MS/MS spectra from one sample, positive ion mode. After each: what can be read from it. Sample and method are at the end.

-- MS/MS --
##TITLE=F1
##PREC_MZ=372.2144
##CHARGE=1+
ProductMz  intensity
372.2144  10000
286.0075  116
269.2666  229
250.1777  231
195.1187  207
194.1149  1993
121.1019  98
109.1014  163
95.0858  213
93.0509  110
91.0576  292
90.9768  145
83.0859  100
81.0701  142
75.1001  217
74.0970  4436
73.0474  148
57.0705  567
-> Ion formula C20H31NNaO4+; adduct and structure open. This ion alone may not settle the call. Observed at 7.9 min.
Peak formulas, by exact mass: m/z 372.2144 C20H31NNaO4+ (precursor); m/z 250.1777 C13H25NNaO2+; m/z 194.1149 C9H17NNaO2+; m/z 95.0858 C7H11+; m/z 74.0970 C4H12N+; m/z 57.0705 C4H9+

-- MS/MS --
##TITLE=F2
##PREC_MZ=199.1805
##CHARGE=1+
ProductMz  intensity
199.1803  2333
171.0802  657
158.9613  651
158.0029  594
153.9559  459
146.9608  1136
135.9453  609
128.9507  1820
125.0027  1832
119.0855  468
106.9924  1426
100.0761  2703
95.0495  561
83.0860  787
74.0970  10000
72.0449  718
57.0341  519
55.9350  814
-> C11H23N2O+; most likely C11H22N2O as [M+H]+. No structure assigned. Class: Organic carbonic acids and derivatives. Observed at 7.8 min.
Peak formulas, by exact mass: m/z 199.1803 C11H23N2O+ (precursor); m/z 100.0761 C5H10NO+ (C6H13N lost); m/z 95.0495 C6H7O+; m/z 83.0860 C6H11+; m/z 74.0970 C4H12N+; m/z 72.0449 C3H6NO+; m/z 57.0341 C3H5O+
Possible structures for C11H22N2O [M+H]+ (probability): 3-cyclohexyl-1,1-diethylurea, CCN(CC)C(=O)NC1CCCCC1 (0.45); none of these (0.55)

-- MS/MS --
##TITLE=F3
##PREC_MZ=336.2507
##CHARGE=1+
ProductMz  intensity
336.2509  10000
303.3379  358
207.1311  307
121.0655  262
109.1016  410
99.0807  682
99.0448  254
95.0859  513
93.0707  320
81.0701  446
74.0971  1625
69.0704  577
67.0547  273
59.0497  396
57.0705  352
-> Ion formula C18H35NNaO3+; adduct and structure open. This ion alone may not settle the call. Observed at 7.8 min.
Peak formulas, by exact mass: m/z 336.2509 C18H35NNaO3+ (precursor); m/z 121.0655 C8H9O+; m/z 109.1016 C8H13+; m/z 99.0807 C6H11O+; m/z 99.0448 C5H7O2+; m/z 95.0859 C7H11+; m/z 93.0707 C7H9+; m/z 81.0701 C6H9+; m/z 74.0971 C4H12N+; m/z 69.0704 C5H9+; m/z 67.0547 C5H7+; m/z 59.0497 C3H7O+; m/z 57.0705 C4H9+

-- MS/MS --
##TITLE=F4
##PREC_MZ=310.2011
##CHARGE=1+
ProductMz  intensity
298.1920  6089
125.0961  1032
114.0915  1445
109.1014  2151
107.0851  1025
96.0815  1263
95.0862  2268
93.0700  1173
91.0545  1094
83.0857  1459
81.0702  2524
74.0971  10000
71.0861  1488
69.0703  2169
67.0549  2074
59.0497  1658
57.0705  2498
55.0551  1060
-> Ion formula C17H28NO4+; adduct and structure open. Observed at 7.8 min.
Peak formulas, by exact mass: m/z 125.0961 C8H13O+; m/z 109.1014 C8H13+; m/z 107.0851 C8H11+; m/z 95.0862 C7H11+; m/z 93.0700 C7H9+; m/z 91.0545 C7H7+; m/z 83.0857 C6H11+; m/z 81.0702 C6H9+; m/z 71.0861 C5H11+; m/z 69.0703 C5H9+; m/z 67.0549 C5H7+; m/z 59.0497 C3H7O+; m/z 57.0705 C4H9+; m/z 55.0551 C4H7+

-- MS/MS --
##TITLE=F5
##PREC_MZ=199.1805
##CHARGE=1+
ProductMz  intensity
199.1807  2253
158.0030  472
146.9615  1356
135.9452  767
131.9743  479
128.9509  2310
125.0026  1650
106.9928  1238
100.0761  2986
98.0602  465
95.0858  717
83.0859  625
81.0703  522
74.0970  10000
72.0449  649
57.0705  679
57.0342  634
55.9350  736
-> C11H23N2O+; most likely C11H22N2O as [M+H]+. No structure assigned. Class: Organic carbonic acids and derivatives. Observed at 8.1 min.
Peak formulas, by exact mass: m/z 199.1807 C11H23N2O+ (precursor); m/z 100.0761 C5H10NO+ (C6H13N lost); m/z 98.0602 C5H8NO+; m/z 95.0858 C7H11+; m/z 83.0859 C6H11+; m/z 81.0703 C6H9+; m/z 74.0970 C4H12N+; m/z 72.0449 C3H6NO+; m/z 57.0705 C4H9+; m/z 57.0342 C3H5O+
Possible structures for C11H22N2O [M+H]+ (probability): 3-cyclohexyl-1,1-diethylurea, CCN(CC)C(=O)NC1CCCCC1 (0.45); none of these (0.55)

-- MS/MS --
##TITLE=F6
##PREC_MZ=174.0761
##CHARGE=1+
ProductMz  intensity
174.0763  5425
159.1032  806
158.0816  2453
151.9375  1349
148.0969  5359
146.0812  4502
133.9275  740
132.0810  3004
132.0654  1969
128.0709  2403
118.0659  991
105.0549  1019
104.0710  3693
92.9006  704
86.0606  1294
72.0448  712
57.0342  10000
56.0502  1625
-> Ion formula C7H12NO4+; adduct and structure open. Observed at 8.1 min.
Peak formulas, by exact mass: m/z 174.0763 C7H12NO4+ (precursor); m/z 146.0812 C6H12NO3+ (CO lost); m/z 132.0654 C5H10NO3+ (C2H2O lost); m/z 128.0709 C6H10NO2+ (CH2O2 lost); m/z 105.0549 C4H9O3+ (C3H3NO lost); m/z 104.0710 C4H10NO2+ (C3H2O2 lost); m/z 86.0606 C4H8NO+ (C3H4O3 lost); m/z 72.0448 C3H6NO+; m/z 57.0342 C3H5O+; m/z 56.0502 C3H6N+

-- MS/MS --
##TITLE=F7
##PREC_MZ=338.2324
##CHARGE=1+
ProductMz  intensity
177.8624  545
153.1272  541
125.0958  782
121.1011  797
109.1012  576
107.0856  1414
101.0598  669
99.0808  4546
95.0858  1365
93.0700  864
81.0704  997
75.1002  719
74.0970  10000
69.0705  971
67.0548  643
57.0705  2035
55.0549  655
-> Ion formula C19H32NO4+; adduct and structure open. Observed at 7.8 min.
Peak formulas, by exact mass: m/z 153.1272 C10H17O+; m/z 125.0958 C8H13O+; m/z 121.1011 C9H13+; m/z 109.1012 C8H13+; m/z 107.0856 C8H11+; m/z 101.0598 C5H9O2+; m/z 99.0808 C6H11O+; m/z 95.0858 C7H11+; m/z 93.0700 C7H9+; m/z 81.0704 C6H9+; m/z 74.0970 C4H12N+; m/z 69.0705 C5H9+; m/z 67.0548 C5H7+; m/z 57.0705 C4H9+; m/z 55.0549 C4H7+

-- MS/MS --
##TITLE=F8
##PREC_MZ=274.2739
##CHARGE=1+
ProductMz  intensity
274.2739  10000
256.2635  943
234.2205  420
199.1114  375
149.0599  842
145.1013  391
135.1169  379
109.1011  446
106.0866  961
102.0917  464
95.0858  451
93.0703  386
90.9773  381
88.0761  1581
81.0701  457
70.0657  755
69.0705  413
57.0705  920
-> Ion formula C16H36NO2+; adduct and structure open. Observed at 7.8 min.
Peak formulas, by exact mass: m/z 274.2739 C16H36NO2+ (precursor); m/z 256.2635 C16H34NO+ (H2O lost); m/z 135.1169 C10H15+; m/z 109.1011 C8H13+; m/z 95.0858 C7H11+; m/z 93.0703 C7H9+; m/z 81.0701 C6H9+; m/z 69.0705 C5H9+; m/z 57.0705 C4H9+

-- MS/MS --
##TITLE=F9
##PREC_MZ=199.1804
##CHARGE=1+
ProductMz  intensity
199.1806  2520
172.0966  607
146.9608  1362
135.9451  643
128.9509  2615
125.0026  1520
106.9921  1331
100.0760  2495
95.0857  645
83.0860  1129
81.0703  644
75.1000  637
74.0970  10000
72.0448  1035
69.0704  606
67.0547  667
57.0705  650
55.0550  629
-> C11H23N2O+; most likely C11H22N2O as [M+H]+. No structure assigned. Class: Organic carbonic acids and derivatives. Observed at 8.0 min.
Peak formulas, by exact mass: m/z 199.1806 C11H23N2O+ (precursor); m/z 100.0760 C5H10NO+ (C6H13N lost); m/z 95.0857 C7H11+; m/z 83.0860 C6H11+; m/z 81.0703 C6H9+; m/z 74.0970 C4H12N+; m/z 72.0448 C3H6NO+; m/z 69.0704 C5H9+; m/z 67.0547 C5H7+; m/z 57.0705 C4H9+; m/z 55.0550 C4H7+
Possible structures for C11H22N2O [M+H]+ (probability): 3-cyclohexyl-1,1-diethylurea, CCN(CC)C(=O)NC1CCCCC1 (0.45); none of these (0.55)

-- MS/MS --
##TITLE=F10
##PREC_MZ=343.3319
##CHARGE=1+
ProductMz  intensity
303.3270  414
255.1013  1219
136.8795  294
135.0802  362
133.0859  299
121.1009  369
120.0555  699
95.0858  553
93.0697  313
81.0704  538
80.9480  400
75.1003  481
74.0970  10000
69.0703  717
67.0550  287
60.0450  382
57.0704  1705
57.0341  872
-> Ion formula C20H43N2O2+; adduct and structure open. Observed at 8.3 min.
Peak formulas, by exact mass: m/z 95.0858 C7H11+; m/z 81.0704 C6H9+; m/z 74.0970 C4H12N+; m/z 69.0703 C5H9+; m/z 57.0704 C4H9+; m/z 57.0341 C3H5O+

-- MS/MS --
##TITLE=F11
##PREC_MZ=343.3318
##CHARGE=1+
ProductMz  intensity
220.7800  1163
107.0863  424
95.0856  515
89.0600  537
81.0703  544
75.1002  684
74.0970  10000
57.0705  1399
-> Ion formula C20H43N2O2+; adduct and structure open. Observed at 8.1 min.
Peak formulas, by exact mass: m/z 107.0863 C8H11+; m/z 95.0856 C7H11+; m/z 81.0703 C6H9+; m/z 74.0970 C4H12N+; m/z 57.0705 C4H9+

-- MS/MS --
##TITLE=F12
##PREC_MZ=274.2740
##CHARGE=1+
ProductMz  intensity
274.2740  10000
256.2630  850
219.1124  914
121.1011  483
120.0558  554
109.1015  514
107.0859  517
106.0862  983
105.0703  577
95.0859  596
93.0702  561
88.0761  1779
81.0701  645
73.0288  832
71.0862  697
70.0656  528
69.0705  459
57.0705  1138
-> Ion formula C16H36NO2+; adduct and structure open. Observed at 8.3 min.
Peak formulas, by exact mass: m/z 274.2740 C16H36NO2+ (precursor); m/z 121.1011 C9H13+; m/z 109.1015 C8H13+; m/z 107.0859 C8H11+; m/z 95.0859 C7H11+; m/z 93.0702 C7H9+; m/z 81.0701 C6H9+; m/z 73.0288 C3H5O2+; m/z 71.0862 C5H11+; m/z 69.0705 C5H9+; m/z 57.0705 C4H9+

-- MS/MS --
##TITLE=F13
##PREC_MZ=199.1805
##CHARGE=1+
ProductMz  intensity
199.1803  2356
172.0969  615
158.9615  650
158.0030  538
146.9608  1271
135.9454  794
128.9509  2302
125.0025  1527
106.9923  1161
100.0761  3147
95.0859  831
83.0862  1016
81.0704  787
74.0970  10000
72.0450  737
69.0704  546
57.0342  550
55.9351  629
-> C11H23N2O+; most likely C11H22N2O as [M+H]+. No structure assigned. Class: Organic carbonic acids and derivatives. Observed at 8.3 min.
Peak formulas, by exact mass: m/z 199.1803 C11H23N2O+ (precursor); m/z 100.0761 C5H10NO+ (C6H13N lost); m/z 95.0859 C7H11+; m/z 83.0862 C6H11+; m/z 81.0704 C6H9+; m/z 74.0970 C4H12N+; m/z 72.0450 C3H6NO+; m/z 69.0704 C5H9+; m/z 57.0342 C3H5O+
Possible structures for C11H22N2O [M+H]+ (probability): 3-cyclohexyl-1,1-diethylurea, CCN(CC)C(=O)NC1CCCCC1 (0.45); none of these (0.55)

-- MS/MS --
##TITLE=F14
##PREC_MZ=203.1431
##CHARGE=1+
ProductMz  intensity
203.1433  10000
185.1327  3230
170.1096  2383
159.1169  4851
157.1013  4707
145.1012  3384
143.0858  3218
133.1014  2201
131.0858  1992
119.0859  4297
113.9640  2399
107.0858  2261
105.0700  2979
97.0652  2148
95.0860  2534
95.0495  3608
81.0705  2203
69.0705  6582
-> Ion formula C14H19O+; adduct and structure open. Observed at 8.2 min.
Peak formulas, by exact mass: m/z 203.1433 C14H19O+ (precursor); m/z 185.1327 C14H17+ (H2O lost); m/z 170.1096 C13H14+•; m/z 159.1169 C12H15+ (C2H4O lost); m/z 157.1013 C12H13+ (C2H6O lost); m/z 145.1012 C11H13+ (C3H6O lost); m/z 143.0858 C11H11+ (C3H8O lost); m/z 133.1014 C10H13+ (C4H6O lost); m/z 131.0858 C10H11+ (C4H8O lost); m/z 119.0859 C9H11+ (C5H8O lost); m/z 107.0858 C8H11+ (C6H8O lost); m/z 105.0700 C8H9+ (C6H10O lost); m/z 97.0652 C6H9O+; m/z 95.0860 C7H11+; m/z 95.0495 C6H7O+; m/z 81.0705 C6H9+; m/z 69.0705 C5H9+

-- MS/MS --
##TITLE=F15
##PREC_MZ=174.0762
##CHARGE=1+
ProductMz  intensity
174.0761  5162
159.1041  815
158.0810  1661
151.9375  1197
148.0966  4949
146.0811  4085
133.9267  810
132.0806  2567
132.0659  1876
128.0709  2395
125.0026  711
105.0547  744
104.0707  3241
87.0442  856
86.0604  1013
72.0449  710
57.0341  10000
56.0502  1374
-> Ion formula C7H12NO4+; adduct and structure open. Observed at 8.3 min.
Peak formulas, by exact mass: m/z 174.0761 C7H12NO4+ (precursor); m/z 146.0811 C6H12NO3+ (CO lost); m/z 132.0659 C5H10NO3+ (C2H2O lost); m/z 128.0709 C6H10NO2+ (CH2O2 lost); m/z 105.0547 C4H9O3+ (C3H3NO lost); m/z 104.0707 C4H10NO2+ (C3H2O2 lost); m/z 87.0442 C4H7O2+ (C3H5NO2 lost); m/z 86.0604 C4H8NO+ (C3H4O3 lost); m/z 72.0449 C3H6NO+; m/z 57.0341 C3H5O+; m/z 56.0502 C3H6N+

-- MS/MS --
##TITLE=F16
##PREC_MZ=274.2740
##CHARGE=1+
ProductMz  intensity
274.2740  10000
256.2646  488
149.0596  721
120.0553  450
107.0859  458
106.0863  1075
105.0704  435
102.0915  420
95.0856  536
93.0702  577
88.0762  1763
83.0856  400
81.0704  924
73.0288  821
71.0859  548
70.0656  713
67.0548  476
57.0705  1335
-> Ion formula C16H36NO2+; adduct and structure open. Observed at 8.2 min.
Peak formulas, by exact mass: m/z 274.2740 C16H36NO2+ (precursor); m/z 256.2646 C16H34NO+ (H2O lost); m/z 107.0859 C8H11+; m/z 95.0856 C7H11+; m/z 93.0702 C7H9+; m/z 83.0856 C6H11+; m/z 81.0704 C6H9+; m/z 73.0288 C3H5O2+; m/z 71.0859 C5H11+; m/z 67.0548 C5H7+; m/z 57.0705 C4H9+

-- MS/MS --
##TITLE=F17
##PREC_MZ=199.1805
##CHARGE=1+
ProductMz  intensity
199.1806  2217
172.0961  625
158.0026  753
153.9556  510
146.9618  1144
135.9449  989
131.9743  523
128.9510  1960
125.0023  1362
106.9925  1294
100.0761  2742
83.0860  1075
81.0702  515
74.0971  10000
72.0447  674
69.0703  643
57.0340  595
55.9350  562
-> C11H23N2O+; most likely C11H22N2O as [M+H]+. No structure assigned. Class: Organic carbonic acids and derivatives. Observed at 7.9 min.
Peak formulas, by exact mass: m/z 199.1806 C11H23N2O+ (precursor); m/z 100.0761 C5H10NO+ (C6H13N lost); m/z 83.0860 C6H11+; m/z 81.0702 C6H9+; m/z 74.0971 C4H12N+; m/z 72.0447 C3H6NO+; m/z 69.0703 C5H9+; m/z 57.0340 C3H5O+
Possible structures for C11H22N2O [M+H]+ (probability): 3-cyclohexyl-1,1-diethylurea, CCN(CC)C(=O)NC1CCCCC1 (0.45); none of these (0.55)

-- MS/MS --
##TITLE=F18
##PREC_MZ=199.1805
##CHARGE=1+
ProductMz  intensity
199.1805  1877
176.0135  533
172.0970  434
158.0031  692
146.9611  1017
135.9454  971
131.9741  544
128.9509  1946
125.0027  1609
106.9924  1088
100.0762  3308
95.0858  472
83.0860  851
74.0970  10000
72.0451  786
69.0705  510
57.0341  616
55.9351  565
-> C11H23N2O+; most likely C11H22N2O as [M+H]+. No structure assigned. Class: Organic carbonic acids and derivatives. Observed at 8.2 min.
Peak formulas, by exact mass: m/z 199.1805 C11H23N2O+ (precursor); m/z 100.0762 C5H10NO+ (C6H13N lost); m/z 95.0858 C7H11+; m/z 83.0860 C6H11+; m/z 74.0970 C4H12N+; m/z 72.0451 C3H6NO+; m/z 69.0705 C5H9+; m/z 57.0341 C3H5O+
Possible structures for C11H22N2O [M+H]+ (probability): 3-cyclohexyl-1,1-diethylurea, CCN(CC)C(=O)NC1CCCCC1 (0.45); none of these (0.55)

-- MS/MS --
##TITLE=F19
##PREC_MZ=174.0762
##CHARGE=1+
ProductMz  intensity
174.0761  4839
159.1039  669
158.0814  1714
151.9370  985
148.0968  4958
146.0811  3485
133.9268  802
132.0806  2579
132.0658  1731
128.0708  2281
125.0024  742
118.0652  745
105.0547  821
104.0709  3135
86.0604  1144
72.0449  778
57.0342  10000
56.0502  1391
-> Ion formula C7H12NO4+; adduct and structure open. Observed at 8.0 min.
Peak formulas, by exact mass: m/z 174.0761 C7H12NO4+ (precursor); m/z 146.0811 C6H12NO3+ (CO lost); m/z 132.0658 C5H10NO3+ (C2H2O lost); m/z 128.0708 C6H10NO2+ (CH2O2 lost); m/z 105.0547 C4H9O3+ (C3H3NO lost); m/z 104.0709 C4H10NO2+ (C3H2O2 lost); m/z 86.0604 C4H8NO+ (C3H4O3 lost); m/z 72.0449 C3H6NO+; m/z 57.0342 C3H5O+; m/z 56.0502 C3H6N+

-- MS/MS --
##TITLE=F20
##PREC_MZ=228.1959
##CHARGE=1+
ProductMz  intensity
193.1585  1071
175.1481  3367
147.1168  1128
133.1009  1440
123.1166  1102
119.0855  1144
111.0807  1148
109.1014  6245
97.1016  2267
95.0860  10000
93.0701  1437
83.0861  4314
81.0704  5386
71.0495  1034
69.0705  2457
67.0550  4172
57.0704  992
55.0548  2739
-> Ion formula C13H26NO2+; adduct and structure open. Observed at 8.3 min.
Peak formulas, by exact mass: m/z 193.1585 C13H21O+ (H2O + NH3 lost); m/z 175.1481 C13H19+ (2 H2O + NH3 lost); m/z 147.1168 C11H15+ (C2H11NO2 lost); m/z 133.1009 C10H13+ (C3H13NO2 lost); m/z 123.1166 C9H15+; m/z 119.0855 C9H11+; m/z 111.0807 C7H11O+; m/z 109.1014 C8H13+; m/z 97.1016 C7H13+; m/z 95.0860 C7H11+; m/z 93.0701 C7H9+; m/z 83.0861 C6H11+; m/z 81.0704 C6H9+; m/z 71.0495 C4H7O+; m/z 69.0705 C5H9+; m/z 67.0550 C5H7+; m/z 57.0704 C4H9+; m/z 55.0548 C4H7+

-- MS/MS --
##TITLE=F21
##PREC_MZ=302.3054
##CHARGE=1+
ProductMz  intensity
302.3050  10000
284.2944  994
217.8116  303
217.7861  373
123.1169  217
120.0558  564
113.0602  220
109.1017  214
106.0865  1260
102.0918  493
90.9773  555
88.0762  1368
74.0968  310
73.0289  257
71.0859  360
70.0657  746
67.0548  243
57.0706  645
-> Ion formula C18H40NO2+; adduct and structure open. Observed at 8.2 min.
Peak formulas, by exact mass: m/z 302.3050 C18H40NO2+ (precursor); m/z 123.1169 C9H15+; m/z 109.1017 C8H13+; m/z 73.0289 C3H5O2+; m/z 71.0859 C5H11+; m/z 67.0548 C5H7+; m/z 57.0706 C4H9+

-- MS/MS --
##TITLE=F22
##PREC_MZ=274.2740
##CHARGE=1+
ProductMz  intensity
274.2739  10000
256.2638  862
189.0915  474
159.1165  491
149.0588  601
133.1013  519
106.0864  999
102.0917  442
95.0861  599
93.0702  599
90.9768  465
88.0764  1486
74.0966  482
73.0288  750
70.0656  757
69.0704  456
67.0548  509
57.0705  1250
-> Ion formula C16H36NO2+; adduct and structure open. Observed at 7.9 min.
Peak formulas, by exact mass: m/z 274.2739 C16H36NO2+ (precursor); m/z 256.2638 C16H34NO+ (H2O lost); m/z 95.0861 C7H11+; m/z 93.0702 C7H9+; m/z 73.0288 C3H5O2+; m/z 69.0704 C5H9+; m/z 67.0548 C5H7+; m/z 57.0705 C4H9+

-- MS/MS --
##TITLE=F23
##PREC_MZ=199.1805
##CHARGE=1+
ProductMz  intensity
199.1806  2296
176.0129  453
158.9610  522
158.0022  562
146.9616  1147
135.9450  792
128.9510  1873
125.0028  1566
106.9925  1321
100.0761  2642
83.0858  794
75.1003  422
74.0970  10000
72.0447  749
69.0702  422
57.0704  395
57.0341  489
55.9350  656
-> C11H23N2O+; most likely C11H22N2O as [M+H]+. No structure assigned. Class: Organic carbonic acids and derivatives. Observed at 8.4 min.
Peak formulas, by exact mass: m/z 199.1806 C11H23N2O+ (precursor); m/z 100.0761 C5H10NO+ (C6H13N lost); m/z 83.0858 C6H11+; m/z 74.0970 C4H12N+; m/z 72.0447 C3H6NO+; m/z 69.0702 C5H9+; m/z 57.0341 C3H5O+
Possible structures for C11H22N2O [M+H]+ (probability): 3-cyclohexyl-1,1-diethylurea, CCN(CC)C(=O)NC1CCCCC1 (0.45); none of these (0.55)

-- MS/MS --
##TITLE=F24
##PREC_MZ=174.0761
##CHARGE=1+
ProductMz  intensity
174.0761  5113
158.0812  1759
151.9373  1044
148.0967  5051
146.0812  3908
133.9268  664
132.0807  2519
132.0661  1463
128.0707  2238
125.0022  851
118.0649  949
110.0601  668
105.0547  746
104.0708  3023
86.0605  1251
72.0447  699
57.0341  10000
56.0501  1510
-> Ion formula C7H12NO4+; adduct and structure open. Observed at 8.4 min.
Peak formulas, by exact mass: m/z 174.0761 C7H12NO4+ (precursor); m/z 146.0812 C6H12NO3+ (CO lost); m/z 132.0661 C5H10NO3+ (C2H2O lost); m/z 128.0707 C6H10NO2+ (CH2O2 lost); m/z 110.0601 C6H8NO+ (CH2O2 + H2O lost); m/z 105.0547 C4H9O3+ (C3H3NO lost); m/z 104.0708 C4H10NO2+ (C3H2O2 lost); m/z 86.0605 C4H8NO+ (C3H4O3 lost); m/z 72.0447 C3H6NO+; m/z 57.0341 C3H5O+; m/z 56.0501 C3H6N+

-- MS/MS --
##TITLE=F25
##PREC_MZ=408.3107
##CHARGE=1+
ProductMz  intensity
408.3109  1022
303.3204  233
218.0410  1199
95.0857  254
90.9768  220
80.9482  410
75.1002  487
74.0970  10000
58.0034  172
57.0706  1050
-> Ion formula C24H42NO4+; adduct and structure open. Observed at 7.8 min.
Peak formulas, by exact mass: m/z 408.3109 C24H42NO4+ (precursor); m/z 74.0970 C4H12N+; m/z 57.0706 C4H9+

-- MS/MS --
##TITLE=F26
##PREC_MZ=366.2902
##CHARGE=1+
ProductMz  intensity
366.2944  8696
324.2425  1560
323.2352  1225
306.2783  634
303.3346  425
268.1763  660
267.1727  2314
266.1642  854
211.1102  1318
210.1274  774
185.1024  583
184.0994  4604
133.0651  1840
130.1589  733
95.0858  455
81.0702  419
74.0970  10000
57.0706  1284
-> No confident match or formula. Observed at 8.1 min.

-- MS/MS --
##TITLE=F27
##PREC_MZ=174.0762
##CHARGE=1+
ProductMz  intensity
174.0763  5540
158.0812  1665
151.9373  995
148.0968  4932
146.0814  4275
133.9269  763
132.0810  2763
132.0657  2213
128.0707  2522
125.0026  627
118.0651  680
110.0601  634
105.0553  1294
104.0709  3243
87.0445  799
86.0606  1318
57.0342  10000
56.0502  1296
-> Ion formula C7H12NO4+; adduct and structure open. Observed at 8.2 min.
Peak formulas, by exact mass: m/z 174.0763 C7H12NO4+ (precursor); m/z 146.0814 C6H12NO3+ (CO lost); m/z 132.0657 C5H10NO3+ (C2H2O lost); m/z 128.0707 C6H10NO2+ (CH2O2 lost); m/z 110.0601 C6H8NO+ (CH2O2 + H2O lost); m/z 105.0553 C4H9O3+ (C3H3NO lost); m/z 104.0709 C4H10NO2+ (C3H2O2 lost); m/z 87.0445 C4H7O2+ (C3H5NO2 lost); m/z 86.0606 C4H8NO+ (C3H4O3 lost); m/z 57.0342 C3H5O+; m/z 56.0502 C3H6N+

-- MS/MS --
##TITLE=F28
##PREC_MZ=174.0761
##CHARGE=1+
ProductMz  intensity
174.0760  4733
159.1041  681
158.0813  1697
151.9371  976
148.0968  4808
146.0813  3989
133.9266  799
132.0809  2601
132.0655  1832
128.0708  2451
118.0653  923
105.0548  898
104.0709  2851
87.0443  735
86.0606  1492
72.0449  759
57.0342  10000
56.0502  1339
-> Ion formula C7H12NO4+; adduct and structure open. Observed at 7.9 min.
Peak formulas, by exact mass: m/z 174.0760 C7H12NO4+ (precursor); m/z 146.0813 C6H12NO3+ (CO lost); m/z 132.0655 C5H10NO3+ (C2H2O lost); m/z 128.0708 C6H10NO2+ (CH2O2 lost); m/z 105.0548 C4H9O3+ (C3H3NO lost); m/z 104.0709 C4H10NO2+ (C3H2O2 lost); m/z 87.0443 C4H7O2+ (C3H5NO2 lost); m/z 86.0606 C4H8NO+ (C3H4O3 lost); m/z 72.0449 C3H6NO+; m/z 57.0342 C3H5O+; m/z 56.0502 C3H6N+

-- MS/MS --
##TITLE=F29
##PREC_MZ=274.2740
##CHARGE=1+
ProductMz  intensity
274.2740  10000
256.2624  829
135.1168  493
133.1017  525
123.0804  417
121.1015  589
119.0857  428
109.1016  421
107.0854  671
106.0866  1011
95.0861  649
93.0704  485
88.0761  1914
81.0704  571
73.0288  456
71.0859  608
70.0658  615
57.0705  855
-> Ion formula C16H36NO2+; adduct and structure open. Observed at 8.0 min.
Peak formulas, by exact mass: m/z 274.2740 C16H36NO2+ (precursor); m/z 135.1168 C10H15+; m/z 121.1015 C9H13+; m/z 109.1016 C8H13+; m/z 107.0854 C8H11+; m/z 95.0861 C7H11+; m/z 93.0704 C7H9+; m/z 81.0704 C6H9+; m/z 73.0288 C3H5O2+; m/z 71.0859 C5H11+; m/z 57.0705 C4H9+

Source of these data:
Source given for the study: environmental samples
Mass spectrometer: Q Exactive HF
Preparation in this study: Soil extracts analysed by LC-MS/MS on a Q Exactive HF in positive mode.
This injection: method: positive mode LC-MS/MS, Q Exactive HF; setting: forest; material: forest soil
Study: Tuebingen Forest Soil Meta-Metabolome
